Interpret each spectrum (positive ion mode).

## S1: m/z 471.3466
119.0863 = 48 C9H11+
159.1172 = 50 C12H15+
175.1490 = 45 C13H19+
177.1635 = 49 C13H21+
189.1643 = 53 C14H21+
205.1595 = 72 C14H21O+
219.1768 = 40
453.3388 = 100 C30H45O3+ (H2O lost)
469.3318 = 94
471.3462 = 68 C30H47O4+ (precursor)
-> Composition C30H47O4+; not identified further. Confidence 1.00. Retention 6.3 min.

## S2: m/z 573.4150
161.1325 = 21 C12H17+
193.1607 = 15
203.1790 = 28 C15H23+
207.1749 = 19 C14H23O+
247.2038 = 18
423.3631 = 100 C30H47O+
424.3627 = 18
441.3741 = 28 C30H49O2+
555.4018 = 14
571.3922 = 13
-> Composition C35H57O6+; not identified further. Likely class: Prenol lipids. Confidence 0.98. Retention 6.4 min.

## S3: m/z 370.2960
85.0291 = 29 C4H5O2+
86.0337 = 5
130.0494 = 14 C5H8NO3+
144.1032 = 7 C7H14NO2+
219.0587 = 4
268.2654 = 24 C17H34NO+
311.2226 = 4 C18H31O4+ (C3H9N lost)
352.2565 = 4
368.2797 = 6
370.2950 = 100 C21H40NO4+ (precursor)
-> CAR 14:1, C21H39NO4, [M+H]+; acylcarnitine by its class-specific fragments. The chain is known only by its carbons and double bonds. Retention 6.5 min.

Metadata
Source: Mus musculus
Acquired on: maXis
Preparation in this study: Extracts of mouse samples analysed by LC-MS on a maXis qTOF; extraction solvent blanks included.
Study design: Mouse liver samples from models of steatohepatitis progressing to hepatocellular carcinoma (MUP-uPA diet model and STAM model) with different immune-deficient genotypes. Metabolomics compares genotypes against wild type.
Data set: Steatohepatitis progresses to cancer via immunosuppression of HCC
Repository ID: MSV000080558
